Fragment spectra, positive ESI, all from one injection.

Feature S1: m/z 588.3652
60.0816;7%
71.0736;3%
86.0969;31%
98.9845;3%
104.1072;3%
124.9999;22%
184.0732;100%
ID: [M+H]+ of PC 22:3, C30H54NO8P. Collision energy 27.5.
Peak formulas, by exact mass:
- 60.0816 C3H10N+
- 86.0969 C5H12N+
- 124.9999 C2H6O4P+
- 184.0732 C5H15NO4P+

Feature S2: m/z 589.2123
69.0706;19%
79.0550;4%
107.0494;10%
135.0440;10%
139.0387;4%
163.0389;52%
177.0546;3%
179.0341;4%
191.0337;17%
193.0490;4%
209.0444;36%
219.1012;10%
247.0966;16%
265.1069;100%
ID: Best ion formula, uncertain: C26H37O15+. Collision energy 27.5.
Peak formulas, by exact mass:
- 69.0706 C5H9+
- 79.0550 C6H7+
- 107.0494 C7H7O+
- 135.0440 C8H7O2+
- 163.0389 C9H7O3+
- 179.0341 C9H7O4+
- 191.0337 C10H7O4+
- 193.0490 C10H9O4+
- 209.0444 C10H9O5+
- 219.1012 C13H15O3+
- 247.0966 C14H15O4+
- 265.1069 C14H17O5+

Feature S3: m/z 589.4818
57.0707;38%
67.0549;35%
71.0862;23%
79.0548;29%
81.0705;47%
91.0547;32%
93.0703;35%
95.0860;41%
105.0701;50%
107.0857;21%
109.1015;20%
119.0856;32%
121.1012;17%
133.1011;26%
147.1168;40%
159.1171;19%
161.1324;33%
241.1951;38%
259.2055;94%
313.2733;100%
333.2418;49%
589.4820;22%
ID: Ion C37H65O5+, likely [M+H]+ of C37H64O5; structure open. Class: Glycerolipids. Collision energy 27.5.
Peak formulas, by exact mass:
- 57.0707 C4H9+
- 67.0549 C5H7+
- 71.0862 C5H11+
- 79.0548 C6H7+
- 81.0705 C6H9+
- 91.0547 C7H7+
- 93.0703 C7H9+
- 95.0860 C7H11+
- 105.0701 C8H9+
- 107.0857 C8H11+
- 109.1015 C8H13+
- 119.0856 C9H11+
- 121.1012 C9H13+
- 133.1011 C10H13+
- 147.1168 C11H15+
- 159.1171 C12H15+
- 161.1324 C12H17+
- 241.1951 C18H25+
- 259.2055 C18H27O+
- 313.2733 C19H37O3+
- 333.2418 C21H33O3+
- 589.4820 C37H65O5+ (precursor)

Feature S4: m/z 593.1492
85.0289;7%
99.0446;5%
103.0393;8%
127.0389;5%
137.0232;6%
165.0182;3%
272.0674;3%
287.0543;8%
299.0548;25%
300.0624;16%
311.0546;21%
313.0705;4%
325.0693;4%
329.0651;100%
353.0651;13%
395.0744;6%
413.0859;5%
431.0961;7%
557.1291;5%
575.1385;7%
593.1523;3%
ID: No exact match. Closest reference: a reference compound, O=c1cc(-c2ccc(O)c(O)c2)oc2c(C3OC(CO)C(O)C(O)C3OC3OC(CO)C(O)C(O)C3O)c(O)cc(O)c12 ([M+H]+ 611.1607), shifted by -18.0106 (-H2O). Ion formula C27H29O15+. Reads as water lost: an anhydro form, or an in-source dehydration ion of the same compound. The scaffold is a hypothesis. Collision energy 27.5.
Peak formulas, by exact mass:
- 85.0289 C4H5O2+
- 137.0232 C7H5O3+
- 165.0182 C8H5O4+
- 287.0543 C15H11O6+
- 299.0548 C16H11O6+
- 300.0624 C16H12O6+•
- 311.0546 C17H11O6+
- 313.0705 C17H13O6+
- 329.0651 C17H13O7+
- 353.0651 C19H13O7+
- 413.0859 C21H17O9+
- 593.1523 C27H29O15+ (precursor)

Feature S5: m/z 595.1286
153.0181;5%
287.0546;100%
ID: Best ion formula, uncertain: C26H27O16+. Class: Flavonoids. Collision energy 27.5.
Peak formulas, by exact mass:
- 153.0181 C7H5O4+
- 287.0546 C15H11O6+
Candidates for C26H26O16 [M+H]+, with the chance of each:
- O=C(O)C1OC(OC2C(Oc3c(O)cc4oc(-c5ccc(O)cc5)cc(=O)c4c3O)OCC(O)C2O)C(O)C(O)C1O (0.08)
- O=C(O)C1OC(Oc2c(-c3ccc(O)cc3)oc3cc(O)cc(O)c3c2=O)C(OC2OCC(O)(CO)C2O)C(O)C1O (0.04)
- other (0.88)

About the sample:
Study organism: Cyperus rotundus
Acquired on: Q Exactive
Dataset: Reference metabolome of Cyperus rotundus, several tissues, redundant spectra removed
